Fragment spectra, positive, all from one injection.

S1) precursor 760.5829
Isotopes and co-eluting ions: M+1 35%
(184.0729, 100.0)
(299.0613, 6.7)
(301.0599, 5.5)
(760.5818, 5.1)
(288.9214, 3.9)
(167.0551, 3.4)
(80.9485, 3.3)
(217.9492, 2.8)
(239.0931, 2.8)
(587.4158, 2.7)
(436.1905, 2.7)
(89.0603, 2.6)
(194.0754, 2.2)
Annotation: phosphatidylcholine; PC 34:1; C42H82NO8P; [M+H]+. Only the total of carbons and double bonds is known. Observed at 27 s. Energy setting: 25.
Peak assignments: m/z 184.0729 C5H15NO4P+; m/z 760.5818 C42H83NO8P+ (precursor)

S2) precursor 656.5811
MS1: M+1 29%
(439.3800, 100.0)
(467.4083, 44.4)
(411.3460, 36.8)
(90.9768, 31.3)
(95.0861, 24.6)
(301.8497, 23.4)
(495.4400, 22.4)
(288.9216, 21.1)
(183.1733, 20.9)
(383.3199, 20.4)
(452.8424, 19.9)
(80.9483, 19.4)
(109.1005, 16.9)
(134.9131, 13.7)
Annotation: triacylglycerol; TG 36:0; C39H74O6; [M+NH4]+. Observed at 30 s. Energy setting: 25.
Peak assignments: m/z 95.0861 C7H11+; m/z 109.1005 C8H13+; m/z 411.3460 C25H47O4+; m/z 467.4083 C29H55O4+; m/z 495.4400 C31H59O4+

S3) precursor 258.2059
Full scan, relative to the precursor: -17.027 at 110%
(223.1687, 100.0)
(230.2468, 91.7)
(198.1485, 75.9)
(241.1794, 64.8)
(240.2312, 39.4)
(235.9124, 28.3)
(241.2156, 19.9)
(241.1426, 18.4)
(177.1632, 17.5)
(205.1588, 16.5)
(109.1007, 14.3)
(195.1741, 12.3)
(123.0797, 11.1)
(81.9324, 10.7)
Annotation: The ion is C14H28NO3+. (p = 0.91). Observed at 30 s. Energy setting: 25.
Peak assignments: m/z 109.1007 C8H13+; m/z 123.0797 C8H11O+; m/z 177.1632 C13H21+ loss of CH7NO3; m/z 195.1741 C13H23O+ loss of CH5NO2; m/z 198.1485 C11H20NO2+ loss of C3H8O; m/z 205.1588 C14H21O+ loss of 2 H2O + NH3; m/z 223.1687 C14H23O2+ loss of H2O + NH3; m/z 241.1794 C14H25O3+ loss of NH3

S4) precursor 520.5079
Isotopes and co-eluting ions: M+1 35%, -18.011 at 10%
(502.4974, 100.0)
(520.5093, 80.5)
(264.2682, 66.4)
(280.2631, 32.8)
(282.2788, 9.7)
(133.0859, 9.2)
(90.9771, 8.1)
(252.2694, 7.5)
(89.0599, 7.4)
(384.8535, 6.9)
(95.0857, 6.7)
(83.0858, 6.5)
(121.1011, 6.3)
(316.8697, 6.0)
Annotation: Level 3: Cer 18:1;O2/16:0 | C34H67NO3 | [M+H-H2O]+. Double-bond positions are not determined. Observed at 34 s. Energy setting: 25.
Peak assignments: m/z 83.0858 C6H11+; m/z 95.0857 C7H11+; m/z 121.1011 C9H13+; m/z 252.2694 C17H34N+; m/z 264.2682 C18H34N+; m/z 280.2631 C18H34NO+; m/z 282.2788 C18H36NO+; m/z 502.4974 C34H64NO+ loss of H2O; m/z 520.5093 C34H66NO2+ (precursor)

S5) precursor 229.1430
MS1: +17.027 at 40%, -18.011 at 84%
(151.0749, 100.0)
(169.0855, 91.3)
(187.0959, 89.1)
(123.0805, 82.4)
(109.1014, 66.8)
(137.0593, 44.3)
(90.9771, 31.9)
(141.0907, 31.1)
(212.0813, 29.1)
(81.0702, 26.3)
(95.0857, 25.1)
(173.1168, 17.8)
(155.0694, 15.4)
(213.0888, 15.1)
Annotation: Likely formula C12H20O4 ([M+H]+, ion C12H21O4+). (p = 0.92). Observed at 39 s. Energy setting: 25.
Peak assignments: m/z 81.0702 C6H9+; m/z 95.0857 C7H11+; m/z 109.1014 C8H13+; m/z 123.0805 C8H11O+; m/z 141.0907 C8H13O2+ loss of C4H8O2; m/z 151.0749 C9H11O2+ loss of C3H10O2; m/z 169.0855 C9H13O3+ loss of C3H8O; m/z 173.1168 C9H17O3+ loss of C3H4O; m/z 187.0959 C9H15O4+ loss of C3H6

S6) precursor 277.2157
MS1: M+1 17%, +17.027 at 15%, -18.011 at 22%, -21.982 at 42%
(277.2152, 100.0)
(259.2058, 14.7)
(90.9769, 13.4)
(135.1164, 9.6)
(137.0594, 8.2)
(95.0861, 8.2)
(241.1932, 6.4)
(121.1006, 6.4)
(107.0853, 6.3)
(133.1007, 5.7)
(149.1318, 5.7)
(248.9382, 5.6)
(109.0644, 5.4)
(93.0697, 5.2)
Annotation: The ion is C18H29O2+. (p = 1.00). Observed at 42 s. Energy setting: 25.
Peak assignments: m/z 93.0697 C7H9+; m/z 95.0861 C7H11+; m/z 107.0853 C8H11+; m/z 109.0644 C7H9O+; m/z 121.1006 C9H13+; m/z 133.1007 C10H13+; m/z 135.1164 C10H15+; m/z 137.0594 C8H9O2+; m/z 149.1318 C11H17+; m/z 259.2058 C18H27O+ loss of H2O; m/z 277.2152 C18H29O2+ (precursor)

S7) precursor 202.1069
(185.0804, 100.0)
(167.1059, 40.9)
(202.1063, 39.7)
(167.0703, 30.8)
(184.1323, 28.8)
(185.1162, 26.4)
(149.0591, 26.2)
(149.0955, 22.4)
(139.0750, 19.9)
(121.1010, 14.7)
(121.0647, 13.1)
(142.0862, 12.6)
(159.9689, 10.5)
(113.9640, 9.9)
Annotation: The ion is C9H16NO4+. (p = 0.99). Observed at 44 s. Energy setting: 25.
Peak assignments: m/z 121.0647 C8H9O+ loss of CH7NO3; m/z 139.0750 C8H11O2+ loss of CH5NO2; m/z 149.0591 C9H9O2+ loss of 2 H2O + NH3; m/z 167.0703 C9H11O3+ loss of H2O + NH3; m/z 185.0804 C9H13O4+ loss of NH3; m/z 202.1063 C9H16NO4+ (precursor)

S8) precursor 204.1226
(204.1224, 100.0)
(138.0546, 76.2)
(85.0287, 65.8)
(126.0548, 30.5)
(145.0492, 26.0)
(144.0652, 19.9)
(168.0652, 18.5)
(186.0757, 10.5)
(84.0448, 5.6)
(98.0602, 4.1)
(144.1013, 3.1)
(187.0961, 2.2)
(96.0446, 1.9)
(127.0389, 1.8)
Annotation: The ion is C9H18NO4+. (p = 0.98). Observed at 48 s. Energy setting: 25.
Ranked candidates for C9H19NO5 [M+H-H2O]+: 3,4,5,6-tetrahydroxy-2-(propan-2-ylamino)hexanal, CC(C)NC(C=O)C(O)C(O)C(O)CO 6%; 6-(hydroxymethyl)-3-(propan-2-ylamino)oxane-2,4,5-triol, CC(C)NC1C(O)OC(CO)C(O)C1O 6%; other 88%
Peak assignments: m/z 84.0448 C4H6NO+; m/z 85.0287 C4H5O2+; m/z 98.0602 C5H8NO+; m/z 126.0548 C6H8NO2+ loss of C3H10O2; m/z 138.0546 C7H8NO2+ loss of C2H10O2; m/z 144.0652 C6H10NO3+ loss of C3H8O; m/z 144.1013 C7H14NO2+ loss of C2H4O2; m/z 145.0492 C6H9O4+ loss of C3H9N; m/z 204.1224 C9H18NO4+ (precursor)

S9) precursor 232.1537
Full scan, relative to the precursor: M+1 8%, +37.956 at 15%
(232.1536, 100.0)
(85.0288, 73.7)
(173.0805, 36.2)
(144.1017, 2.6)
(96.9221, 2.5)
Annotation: Level 3: CAR 4:0 | C11H21NO4 | [M+H]+. Observed at 49 s. Energy setting: 25.
Peak assignments: m/z 85.0288 C4H5O2+; m/z 173.0805 C8H13O4+ loss of C3H9N; m/z 232.1536 C11H22NO4+ (precursor)

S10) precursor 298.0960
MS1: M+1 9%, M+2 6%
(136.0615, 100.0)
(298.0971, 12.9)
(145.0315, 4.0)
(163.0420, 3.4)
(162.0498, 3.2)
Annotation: C11H15N5O3S, seen as [M+H]+; assigned to 5'-methylthioadenosine, CSCC1OC(n2cnc3c(N)ncnc32)C(O)C1O. Class: 5'-deoxyribonucleosides. (p = 0.96). Observed at 50 s. Energy setting: 25.
Ranked candidates for C11H15N5O3S [M+H]+: 5'-methylthioadenosine, CSCC1OC(n2cnc3c(N)ncnc32)C(O)C1O 96%; other 4%
Peak assignments: m/z 136.0615 C5H6N5+ protonated adenine; m/z 298.0971 C11H16N5O3S+ (precursor)

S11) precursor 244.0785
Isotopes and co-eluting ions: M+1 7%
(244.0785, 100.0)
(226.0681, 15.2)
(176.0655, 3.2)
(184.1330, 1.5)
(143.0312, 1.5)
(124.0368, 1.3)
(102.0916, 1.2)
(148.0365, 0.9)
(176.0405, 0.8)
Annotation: Likely formula C8H15NO6 ([M+Na]+, ion C8H15NNaO6+). Class: Organooxygen compounds. (p = 0.99). Observed at 50 s. Energy setting: 25.
Ranked candidates for C8H15NO6 [M+Na]+: N-Acetyl-D-Mannosamine, CC(=O)NC(C=O)C(O)C(O)C(O)CO 30%; N-acetylglucosamine, CC(=O)NC1C(O)OC(CO)C(O)C1O 7%; other 63%
Peak assignments: m/z 102.0916 C5H12NO+; m/z 124.0368 C4H7NNaO2+; m/z 143.0312 C4H8NaO4+; m/z 226.0681 C8H13NNaO5+ loss of H2O; m/z 244.0785 C8H15NNaO6+ (precursor)

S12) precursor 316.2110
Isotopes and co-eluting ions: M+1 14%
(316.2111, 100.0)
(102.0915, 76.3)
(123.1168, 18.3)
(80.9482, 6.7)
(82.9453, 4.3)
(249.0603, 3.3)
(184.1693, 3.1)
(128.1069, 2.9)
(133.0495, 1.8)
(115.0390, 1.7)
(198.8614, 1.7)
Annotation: Likely formula C16H29NO5 ([M+H]+, ion C16H30NO5+). (p = 0.89). Observed at 50 s. Energy setting: 25.
Ranked candidates for C16H29NO5 [M+H]+: COC(=O)CCC(=O)OCCN1C(C)(C)CC(O)CC1(C)C 11%; CC1(C)CC(OC(=O)CCCC(=O)O)CC(C)(C)N1CCO (in silico) 3%; COC(=O)CCC(=O)OC1CC(C)(C)N(CCO)C(C)(C)C1 (in silico) 3%; other 83%
Peak assignments: m/z 102.0915 C5H12NO+; m/z 123.1168 C9H15+; m/z 184.1693 C11H22NO+; m/z 316.2111 C16H30NO5+ (precursor)

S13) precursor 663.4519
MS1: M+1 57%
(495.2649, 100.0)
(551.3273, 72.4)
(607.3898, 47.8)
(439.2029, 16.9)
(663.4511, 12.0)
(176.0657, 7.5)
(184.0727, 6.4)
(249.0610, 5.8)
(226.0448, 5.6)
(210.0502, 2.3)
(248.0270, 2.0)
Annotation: Level 2: Tris(2,4-di-tert-butylphenyl)phosphate | C42H63O4P | [M+H]+ | CC(C)(C)c1ccc(OP(=O)(Oc2ccc(C(C)(C)C)cc2C(C)(C)C)Oc2ccc(C(C)(C)C)cc2C(C)(C)C)c(C(C)(C)C)c1. (Organic acids and derivatives / Organic phosphoric acids and derivatives). Observed at 50 s. Energy setting: 25.
Peak assignments: m/z 439.2029 C26H32O4P+; m/z 495.2649 C30H40O4P+; m/z 551.3273 C34H48O4P+; m/z 607.3898 C38H56O4P+ loss of C4H8; m/z 663.4511 C42H64O4P+ (precursor)

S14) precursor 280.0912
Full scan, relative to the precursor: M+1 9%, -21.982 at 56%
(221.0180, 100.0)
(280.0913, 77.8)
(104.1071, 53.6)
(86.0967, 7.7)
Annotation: C8H20NO6P, seen as [M+Na]+; assigned to Glycero-3-phosphocholine, C[N+](C)(C)CCOP(=O)([O-])OCC(O)CO. Class: Glycerophospholipids. (p = 0.98). Observed at 51 s. Energy setting: 25.
Ranked candidates for C8H20NO6P [M+Na]+: Glycero-3-phosphocholine, C[N+](C)(C)CCOP(=O)([O-])OCC(O)CO 98%; other 2%
Peak assignments: m/z 86.0967 C5H12N+; m/z 104.1071 C5H14NO+ choline; m/z 221.0180 C5H11NaO6P+ loss of C3H9N; m/z 280.0913 C8H20NNaO6P+ (precursor)

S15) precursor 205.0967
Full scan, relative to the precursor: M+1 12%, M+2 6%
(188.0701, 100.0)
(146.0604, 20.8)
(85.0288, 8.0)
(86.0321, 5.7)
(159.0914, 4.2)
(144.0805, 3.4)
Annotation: C11H12N2O2, seen as [M+H]+. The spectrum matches Tryptophan, NC(Cc1c[nH]c2ccccc12)C(=O)O (MSI level 2). Alternative with the same formula: O=C(O)CNCc1c[nH]c2ccccc12. Observed at 51 s. Energy setting: 25.
Peak assignments: m/z 144.0805 C10H10N+ loss of CH3NO2; m/z 146.0604 C9H8NO+ loss of C2H5NO; m/z 159.0914 C10H11N2+ loss of CH2O2; m/z 188.0701 C11H10NO2+ loss of NH3

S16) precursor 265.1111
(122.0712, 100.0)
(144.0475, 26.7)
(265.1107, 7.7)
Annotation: The ion is C12H17N4OS+. (p = 1.00). Observed at 52 s. Energy setting: 25.
Peak assignments: m/z 122.0712 C6H8N3+; m/z 144.0475 C6H10NOS+; m/z 265.1107 C12H17N4OS+ (precursor)

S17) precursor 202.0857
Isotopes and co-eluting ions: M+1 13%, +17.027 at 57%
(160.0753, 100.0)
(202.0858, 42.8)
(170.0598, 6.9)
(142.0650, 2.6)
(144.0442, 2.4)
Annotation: The ion is C12H12NO2+. Class: Indoles and derivatives. May be an in-source fragment. (p = 1.00). Observed at 52 s. Energy setting: 25.
Peak assignments: m/z 160.0753 C10H10NO+ loss of C2H2O; m/z 170.0598 C11H8NO+ loss of CH4O; m/z 202.0858 C12H12NO2+ (precursor)

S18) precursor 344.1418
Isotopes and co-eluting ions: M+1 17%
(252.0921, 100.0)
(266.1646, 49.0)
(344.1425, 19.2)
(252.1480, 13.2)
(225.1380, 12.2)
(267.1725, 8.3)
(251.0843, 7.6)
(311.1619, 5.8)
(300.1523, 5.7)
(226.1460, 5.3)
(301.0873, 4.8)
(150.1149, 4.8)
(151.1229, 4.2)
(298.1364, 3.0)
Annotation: Formula C18H21N3O2S ([M+H]+), rings plus double bonds: 10. No structure assigned. Observed at 53 s. Energy setting: 25.
Peak assignments: m/z 151.1229 C9H15N2+; m/z 225.1380 C15H17N2+; m/z 251.0843 C12H15N2O2S+ loss of C6H7N; m/z 252.0921 C12H16N2O2S+•; m/z 266.1646 C17H20N3+ loss of CH2O2S; m/z 300.1523 C17H22N3S+ loss of CO2; m/z 344.1425 C18H22N3O2S+ (precursor)

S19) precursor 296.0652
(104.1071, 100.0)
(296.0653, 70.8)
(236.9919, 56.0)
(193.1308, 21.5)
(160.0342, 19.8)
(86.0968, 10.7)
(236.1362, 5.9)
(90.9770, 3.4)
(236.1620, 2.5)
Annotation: C8H20NO6P, seen as [M+K]+; assigned to Glycero-3-phosphocholine, C[N+](C)(C)CCOP(=O)([O-])OCC(O)CO. Class: Glycerophospholipids. (p = 0.92). Observed at 53 s. Energy setting: 25.
Ranked candidates for C8H20NO6P [M+K]+: Glycero-3-phosphocholine, C[N+](C)(C)CCOP(=O)([O-])OCC(O)CO 92%; other 8%
Peak assignments: m/z 86.0968 C5H12N+; m/z 104.1071 C5H14NO+ choline; m/z 236.9919 C5H11KO6P+ loss of C3H9N; m/z 296.0653 C8H20KNO6P+ (precursor)

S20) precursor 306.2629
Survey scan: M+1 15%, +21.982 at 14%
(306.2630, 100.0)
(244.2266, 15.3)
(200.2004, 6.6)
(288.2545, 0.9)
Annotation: Likely formula C16H35NO4 ([M+H]+, ion C16H36NO4+). (p = 0.97). Observed at 54 s. Energy setting: 25.
Ranked candidates for C16H35NO4 [M+H]+: 2-[2-[2-(2-hydroxyethoxy)ethyl-octylamino]ethoxy]ethanol, CCCCCCCCN(CCOCCO)CCOCCO 26%; OCCCCCCCCCCN(CCO)CCOCCO (in silico) 10%; other 64%
Peak assignments: m/z 200.2004 C12H26NO+; m/z 244.2266 C14H30NO2+ loss of C2H6O2; m/z 306.2630 C16H36NO4+ (precursor)

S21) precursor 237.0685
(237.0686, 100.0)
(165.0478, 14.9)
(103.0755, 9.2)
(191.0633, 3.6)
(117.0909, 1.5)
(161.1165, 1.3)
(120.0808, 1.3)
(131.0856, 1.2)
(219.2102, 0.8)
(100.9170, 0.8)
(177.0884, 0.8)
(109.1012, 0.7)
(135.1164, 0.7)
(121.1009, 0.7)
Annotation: The ion is best explained as C11H13N2O2S+. Observed at 54 s. Energy setting: 25.
Peak assignments: m/z 109.1012 C8H13+; m/z 120.0808 C8H10N+; m/z 121.1009 C9H13+; m/z 131.0856 C10H11+; m/z 165.0478 C8H9N2S+ loss of C3H4O2; m/z 191.0633 C10H11N2S+ loss of CH2O2; m/z 237.0686 C11H13N2O2S+ (precursor)

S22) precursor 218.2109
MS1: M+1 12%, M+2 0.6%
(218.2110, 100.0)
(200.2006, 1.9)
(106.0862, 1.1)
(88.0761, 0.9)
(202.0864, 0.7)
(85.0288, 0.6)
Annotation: The ion is C12H28NO2+. (p = 0.99). Observed at 54 s. Energy setting: 25.
Ranked candidates: Dodecanoic acid, CCCCCCCCCCCC(=O)O as [M+NH4]+ 30%; 2-[2-hydroxyethyl(octyl)amino]ethanol, CCCCCCCCN(CCO)CCO as [M+H]+ 5%; other 65%
Peak assignments: m/z 88.0761 C4H10NO+; m/z 106.0862 C4H12NO2+; m/z 200.2006 C12H26NO+ loss of H2O; m/z 218.2110 C12H28NO2+ (precursor)

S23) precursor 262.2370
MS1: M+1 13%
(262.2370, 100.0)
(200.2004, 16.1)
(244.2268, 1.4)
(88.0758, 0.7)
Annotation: Likely formula C14H31NO3 ([M+H]+, ion C14H32NO3+). Class: Organonitrogen compounds. (p = 0.99). Observed at 54 s. Energy setting: 25.
Ranked candidates for C14H31NO3 [M+H]+: 2-[2-(2-hydroxyethoxy)ethyl-octylamino]ethanol, CCCCCCCCN(CCO)CCOCCO 49%; other 51%
Peak assignments: m/z 88.0758 C4H10NO+; m/z 200.2004 C12H26NO+ loss of C2H6O2; m/z 244.2268 C14H30NO2+ loss of H2O; m/z 262.2370 C14H32NO3+ (precursor)

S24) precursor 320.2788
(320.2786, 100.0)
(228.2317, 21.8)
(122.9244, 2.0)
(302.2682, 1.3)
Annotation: The ion is C17H38NO4+. (p = 0.91). Observed at 56 s. Energy setting: 25.
Ranked candidates for C17H37NO4 [M+H]+: 3-[2,3-dihydroxypropyl(undecyl)amino]propane-1,2-diol, CCCCCCCCCCCN(CC(O)CO)CC(O)CO 12%; 5-(dodecylamino)pentane-1,2,3,4-tetrol, CCCCCCCCCCCCNCC(O)C(O)C(O)CO 4%; other 84%
Peak assignments: m/z 228.2317 C14H30NO+ loss of C3H8O3; m/z 302.2682 C17H36NO3+ loss of H2O; m/z 320.2786 C17H38NO4+ (precursor)

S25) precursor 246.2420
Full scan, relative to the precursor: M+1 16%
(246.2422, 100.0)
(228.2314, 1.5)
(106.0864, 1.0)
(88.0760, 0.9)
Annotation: The ion is C14H32NO2+. Class: Fatty Acyls. (p = 1.00). Observed at 57 s. Energy setting: 25.
Peak assignments: m/z 228.2314 C14H30NO+ loss of H2O; m/z 246.2422 C14H32NO2+ (precursor)

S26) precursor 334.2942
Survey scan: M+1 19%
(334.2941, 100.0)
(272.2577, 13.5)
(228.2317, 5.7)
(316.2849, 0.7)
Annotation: Likely formula C18H39NO4 ([M+H]+, ion C18H40NO4+). (p = 0.94). Observed at 57 s. Energy setting: 25.
Ranked candidates for C18H39NO4 [M+H]+: 2-[2-[decyl-[2-(2-hydroxyethoxy)ethyl]amino]ethoxy]ethanol, CCCCCCCCCCN(CCOCCO)CCOCCO 45%; OCCCCCCCCCCCCN(CCO)CCOCCO (in silico) 5%; other 50%
Peak assignments: m/z 228.2317 C14H30NO+; m/z 272.2577 C16H34NO2+ loss of C2H6O2; m/z 316.2849 C18H38NO3+ loss of H2O; m/z 334.2941 C18H40NO4+ (precursor)

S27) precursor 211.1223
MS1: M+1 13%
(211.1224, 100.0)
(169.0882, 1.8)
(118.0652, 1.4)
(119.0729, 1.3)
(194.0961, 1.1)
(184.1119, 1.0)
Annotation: The ion is C14H15N2+. (p = 0.99). Observed at 61 s. Energy setting: 25.
Peak assignments: m/z 118.0652 C8H8N+ loss of C6H7N; m/z 119.0729 C8H9N+•; m/z 169.0882 C12H11N+•; m/z 184.1119 C13H14N+ loss of HCN; m/z 194.0961 C14H12N+ loss of NH3; m/z 211.1224 C14H15N2+ (precursor)

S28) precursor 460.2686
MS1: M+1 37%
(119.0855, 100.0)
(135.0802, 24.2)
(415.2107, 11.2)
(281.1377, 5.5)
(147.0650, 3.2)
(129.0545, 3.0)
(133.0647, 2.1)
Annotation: The ion is best explained as C26H38NO6+. Observed at 62 s. Energy setting: 25.
Peak assignments: m/z 119.0855 C9H11+; m/z 135.0802 C9H11O+; m/z 281.1377 C15H21O5+; m/z 415.2107 C24H31O6+ loss of C2H7N

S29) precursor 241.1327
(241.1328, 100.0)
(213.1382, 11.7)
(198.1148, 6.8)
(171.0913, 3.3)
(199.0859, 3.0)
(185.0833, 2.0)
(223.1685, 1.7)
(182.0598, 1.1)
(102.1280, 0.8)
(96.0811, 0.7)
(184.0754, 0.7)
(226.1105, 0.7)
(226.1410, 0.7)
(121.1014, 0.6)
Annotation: The ion is C15H17N2O+. (p = 0.96). Observed at 62 s. Energy setting: 25.
Peak assignments: m/z 96.0811 C6H10N+; m/z 121.1014 C9H13+; m/z 171.0913 C11H11N2+ loss of C4H6O; m/z 182.0598 C12H8NO+ loss of C3H9N; m/z 184.0754 C12H10NO+ loss of C3H7N; m/z 185.0833 C12H11NO+•; m/z 198.1148 C13H14N2+•; m/z 199.0859 C12H11N2O+ loss of C3H6; m/z 213.1382 C14H17N2+ loss of CO; m/z 241.1328 C15H17N2O+ (precursor)

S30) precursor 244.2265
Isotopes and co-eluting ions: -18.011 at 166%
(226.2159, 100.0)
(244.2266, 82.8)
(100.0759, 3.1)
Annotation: Likely formula C14H29NO2 ([M+H]+, ion C14H30NO2+). (p = 0.94). Observed at 64 s. Energy setting: 25.
Peak assignments: m/z 226.2159 C14H28NO+ loss of H2O; m/z 244.2266 C14H30NO2+ (precursor)

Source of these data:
Source: Homo sapiens
Acquired on: ABI Sciex 6600 TripleTOF
This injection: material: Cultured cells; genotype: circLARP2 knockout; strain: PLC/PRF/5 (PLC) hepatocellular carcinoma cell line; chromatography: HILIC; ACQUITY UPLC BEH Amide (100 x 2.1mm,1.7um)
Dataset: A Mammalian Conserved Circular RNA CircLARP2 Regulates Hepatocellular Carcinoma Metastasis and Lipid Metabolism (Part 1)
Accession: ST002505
